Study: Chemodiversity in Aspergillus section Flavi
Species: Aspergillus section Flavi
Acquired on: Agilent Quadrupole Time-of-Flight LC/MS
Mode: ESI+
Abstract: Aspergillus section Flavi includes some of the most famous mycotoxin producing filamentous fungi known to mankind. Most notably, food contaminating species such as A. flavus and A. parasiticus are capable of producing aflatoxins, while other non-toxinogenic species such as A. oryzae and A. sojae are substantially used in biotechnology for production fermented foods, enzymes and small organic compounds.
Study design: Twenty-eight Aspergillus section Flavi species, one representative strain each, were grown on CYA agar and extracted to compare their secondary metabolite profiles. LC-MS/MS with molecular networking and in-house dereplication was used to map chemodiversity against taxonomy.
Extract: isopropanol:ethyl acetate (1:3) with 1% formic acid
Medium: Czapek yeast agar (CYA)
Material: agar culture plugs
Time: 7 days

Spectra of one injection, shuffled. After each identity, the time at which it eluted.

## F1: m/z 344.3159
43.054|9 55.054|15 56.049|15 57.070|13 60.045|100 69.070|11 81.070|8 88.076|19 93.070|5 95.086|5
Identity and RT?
C20H42NO3+; most likely C20H41NO3 as [M+H]+. No structure assigned. (p = 0.91). RT 604 s.
Peaks: 43.054: C3H7+; 55.054: C4H7+; 56.049: C3H6N+; 57.070: C4H9+; 60.045: C2H6NO+; 69.070: C5H9+; 81.070: C6H9+; 88.076: C4H10NO+; 93.070: C7H9+; 95.086: C7H11+
Structure candidates for C20H41NO3 [M+H]+, most likely first: 4-(hydroxymethyl)-2-methyl-6-tetradecyl-1,3-oxazinan-5-ol, CCCCCCCCCCCCCCC1OC(C)NC(CO)C1O: 0.18; something else: 0.82

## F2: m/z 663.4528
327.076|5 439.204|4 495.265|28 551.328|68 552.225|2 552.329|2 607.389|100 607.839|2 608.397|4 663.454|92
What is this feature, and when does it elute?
Formula C42H63O4P, ion [M+H]+. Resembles Tris(2,4-di-tert-butylphenyl)phosphate (CC(C)(C)c1ccc(OP(=O)(Oc2ccc(C(C)(C)C)cc2C(C)(C)C)Oc2ccc(C(C)(C)C)cc2C(C)(C)C)c(C(C)(C)C)c1) but not peak for peak; possibly an isomer. Class: Organic phosphoric acids and derivatives. RT 972 s.
Peaks: 327.076: C18H16O4P+; 439.204: C26H32O4P+; 495.265: C30H40O4P+ loss of C12H24; 551.328: C34H48O4P+ loss of C8H16; 607.389: C38H56O4P+ loss of C4H8; 663.454: C42H64O4P+ (precursor)

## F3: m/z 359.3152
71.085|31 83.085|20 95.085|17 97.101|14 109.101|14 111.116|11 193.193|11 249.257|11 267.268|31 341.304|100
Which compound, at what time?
[M+H]+ of C21H42O4. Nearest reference: MG 18:0; the fit is partial. Class: monoacylglycerol. RT 803 s.
Peaks: 71.085: C5H11+; 83.085: C6H11+; 95.085: C7H11+; 97.101: C7H13+; 109.101: C8H13+; 111.116: C8H15+; 249.257: C18H33+ loss of C3H10O4; 267.268: C18H35O+ loss of C3H8O3; 341.304: C21H41O3+ loss of H2O

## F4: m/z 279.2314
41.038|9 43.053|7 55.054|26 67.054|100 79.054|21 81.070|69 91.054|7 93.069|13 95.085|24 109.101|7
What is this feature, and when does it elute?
[M+H]+ of FA 18:3, C18H30O2; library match, given at the level the spectrum supports. Compound class: fatty acid. RT 744 s.
Peaks: 55.054: C4H7+; 67.054: C5H7+; 79.054: C6H7+; 81.070: C6H9+ loss of C12H22O2; 93.069: C7H9+ loss of C11H22O2; 95.085: C7H11+ loss of C11H20O2; 109.101: C8H13+ loss of C10H18O2

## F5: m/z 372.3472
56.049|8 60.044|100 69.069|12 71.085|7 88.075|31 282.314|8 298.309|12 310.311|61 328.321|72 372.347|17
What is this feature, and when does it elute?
Tentative composition C22H46NO3+. (p = 0.75). RT 650 s.
Peaks: 56.049: C3H6N+; 60.044: C2H6NO+; 69.069: C5H9+; 71.085: C5H11+; 88.075: C4H10NO+; 282.314: C19H40N+ loss of C3H6O3; 298.309: C19H40NO+ loss of C3H6O2; 310.311: C20H40NO+ loss of C2H6O2; 328.321: C20H42NO2+ loss of C2H4O; 372.347: C22H46NO3+ (precursor)

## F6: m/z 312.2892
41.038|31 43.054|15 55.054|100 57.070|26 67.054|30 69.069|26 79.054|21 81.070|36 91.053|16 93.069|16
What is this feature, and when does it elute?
C19H38NO2+; most likely C19H37NO2 as [M+H]+. No structure assigned. (p = 0.91). RT 575 s.
Peaks: 41.038: C3H5+; 43.054: C3H7+; 55.054: C4H7+; 57.070: C4H9+; 67.054: C5H7+; 69.069: C5H9+; 79.054: C6H7+; 81.070: C6H9+; 91.053: C7H7+; 93.069: C7H9+

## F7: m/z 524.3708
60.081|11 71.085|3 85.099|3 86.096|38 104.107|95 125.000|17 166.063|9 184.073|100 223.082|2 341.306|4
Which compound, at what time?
lysophosphatidylcholine; LPC 18:0; C26H54NO7P; [M+H]+. The spectrum gives chain length, not branching or attachment site. RT 694 s.
Peaks: 60.081: C3H10N+; 86.096: C5H12N+; 104.107: C5H14NO+; 125.000: C2H6O4P+; 166.063: C5H13NO3P+; 184.073: C5H15NO4P+

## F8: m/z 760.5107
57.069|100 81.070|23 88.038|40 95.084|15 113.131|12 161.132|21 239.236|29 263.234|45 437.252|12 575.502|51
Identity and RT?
Lipid: PS 34:2 (C40H74NO10P, [M+H]+). Only the total of carbons and double bonds is known. RT 830 s.
Peaks: 57.069: C4H9+; 81.070: C6H9+; 88.038: C3H6NO2+; 161.132: C12H17+; 239.236: C16H31O+; 437.252: C24H37O7+; 575.502: C37H67O4+ loss of C3H8NO6P

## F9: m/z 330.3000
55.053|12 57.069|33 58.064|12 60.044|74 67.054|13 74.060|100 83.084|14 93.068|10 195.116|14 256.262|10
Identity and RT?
C19H40NO3+; most likely C19H39NO3 as [M+H]+. No structure assigned. (p = 0.95). RT 593 s.
Peaks: 55.053: C4H7+; 57.069: C4H9+; 58.064: C3H8N+; 60.044: C2H6NO+; 67.054: C5H7+; 74.060: C3H8NO+; 256.262: C16H34NO+ loss of C3H6O2

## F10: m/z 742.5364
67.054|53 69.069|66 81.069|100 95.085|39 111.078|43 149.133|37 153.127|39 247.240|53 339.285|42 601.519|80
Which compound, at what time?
Ion formula C41H77NO8P+; adduct and structure open. Class: Glycerophospholipids. (p = 1.00). RT 920 s.
Peaks: 67.054: C5H7+; 69.069: C5H9+; 81.069: C6H9+; 95.085: C7H11+; 149.133: C11H17+; 153.127: C10H17O+; 601.519: C39H69O4+ loss of C2H8NO4P

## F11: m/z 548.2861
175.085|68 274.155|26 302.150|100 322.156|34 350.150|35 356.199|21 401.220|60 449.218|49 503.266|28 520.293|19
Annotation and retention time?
C30H38N5O5+; most likely C30H37N5O5 as [M+H]+. No structure assigned. Class: Carboxylic acids and derivatives. (p = 0.91). RT 548 s.
Peaks: 175.085: C10H11N2O+; 274.155: C15H20N3O2+; 302.150: C16H20N3O3+; 449.218: C25H29N4O4+ loss of C5H9NO; 503.266: C29H35N4O4+ loss of CH3NO; 520.293: C29H38N5O4+ loss of CO

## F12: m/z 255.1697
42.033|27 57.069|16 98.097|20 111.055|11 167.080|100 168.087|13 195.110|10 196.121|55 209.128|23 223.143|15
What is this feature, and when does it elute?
Tentative composition C13H23N2O3+. (p = 0.55). RT 777 s.
Peaks: 42.033: C2H4N+; 57.069: C4H9+ loss of C9H14N2O3; 98.097: C6H12N+ loss of C7H11NO3; 111.055: C5H7N2O+ loss of C8H16O2; 167.080: C8H11N2O2+ loss of C5H12O; 196.121: C10H16N2O2+•; 209.128: C11H17N2O2+ loss of C2H6O; 223.143: C12H19N2O2+ loss of CH4O

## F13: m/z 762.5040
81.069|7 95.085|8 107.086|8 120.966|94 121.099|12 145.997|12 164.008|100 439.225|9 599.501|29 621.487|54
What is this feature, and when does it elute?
C41H74NNaO8P+; most likely C41H74NO8P as [M+Na]+. No structure assigned. Class: Glycerophospholipids. (p = 0.91). RT 893 s.
Peaks: 81.069: C6H9+; 95.085: C7H11+; 107.086: C8H11+; 145.997: C2H6NNaO3P+; 164.008: C2H8NNaO4P+; 439.225: C23H36O6P+

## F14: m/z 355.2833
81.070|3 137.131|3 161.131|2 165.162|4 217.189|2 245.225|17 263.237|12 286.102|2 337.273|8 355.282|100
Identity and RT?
C21H38O4, [M+H]+: MG 18:2 or an isomer (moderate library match). (monoacylglycerol). RT 740 s.
Peaks: 81.070: C6H9+; 137.131: C10H17+; 161.131: C12H17+ loss of C9H22O4; 245.225: C18H29+ loss of C3H10O4; 263.237: C18H31O+ loss of C3H8O3; 337.273: C21H37O3+ loss of H2O; 355.282: C21H39O4+ (precursor)

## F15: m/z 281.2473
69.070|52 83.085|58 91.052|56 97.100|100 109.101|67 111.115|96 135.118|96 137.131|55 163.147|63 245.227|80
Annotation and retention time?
Ion formula C18H33O2+; adduct and structure open. (p = 0.99). RT 781 s.
Peaks: 69.070: C5H9+; 83.085: C6H11+ loss of C12H22O2; 97.100: C7H13+ loss of C11H20O2; 109.101: C8H13+ loss of C10H20O2; 137.131: C10H17+ loss of C8H16O2; 163.147: C12H19+ loss of C6H14O2; 245.227: C18H29+ loss of 2 H2O

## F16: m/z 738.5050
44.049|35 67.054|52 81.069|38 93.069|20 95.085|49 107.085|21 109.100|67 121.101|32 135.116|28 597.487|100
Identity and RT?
phosphatidylethanolamine; PE 36:5; C41H72NO8P; [M+H]+. RT 873 s.
Peaks: 44.049: C2H6N+; 67.054: C5H7+; 81.069: C6H9+; 93.069: C7H9+; 95.085: C7H11+; 107.085: C8H11+; 109.100: C8H13+; 121.101: C9H13+; 135.116: C10H15+; 597.487: C39H65O4+ loss of C2H8NO4P

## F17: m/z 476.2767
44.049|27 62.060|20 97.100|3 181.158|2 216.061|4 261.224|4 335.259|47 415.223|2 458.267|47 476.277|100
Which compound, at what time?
LPE 18:3, C23H42NO7P, [M+H]+; lysophosphatidylethanolamine by its class-specific fragments. RT 592 s.
Peaks: 44.049: C2H6N+; 62.060: C2H8NO+; 216.061: C5H15NO6P+; 335.259: C21H35O3+ loss of C2H8NO4P; 415.223: C21H36O6P+ loss of C2H7NO; 458.267: C23H41NO6P+ loss of H2O; 476.277: C23H43NO7P+ (precursor)

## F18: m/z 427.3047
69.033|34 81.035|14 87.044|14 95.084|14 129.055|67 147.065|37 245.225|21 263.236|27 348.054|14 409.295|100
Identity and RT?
Tentative composition C24H43O6+. (p = 0.79). RT 677 s.
Peaks: 69.033: C4H5O+; 87.044: C4H7O2+; 95.084: C7H11+; 129.055: C6H9O3+; 147.065: C6H11O4+; 245.225: C18H29+ loss of C6H14O6; 263.236: C18H31O+ loss of C6H12O5; 409.295: C24H41O5+ loss of H2O

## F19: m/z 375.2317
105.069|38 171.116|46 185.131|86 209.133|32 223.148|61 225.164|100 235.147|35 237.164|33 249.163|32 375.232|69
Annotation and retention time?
Tentative composition C26H31O2+. Another ion of the same compound would help confirm this. (p = 0.69). RT 649 s.
Peaks: 105.069: C8H9+; 171.116: C13H15+; 185.131: C14H17+ loss of C12H14O2; 209.133: C16H17+ loss of C10H14O2; 223.148: C17H19+ loss of C9H12O2; 225.164: C17H21+ loss of C9H10O2; 235.147: C18H19+ loss of C8H12O2; 237.164: C18H21+ loss of C8H10O2; 249.163: C19H21+ loss of C7H10O2; 375.232: C26H31O2+ (precursor)
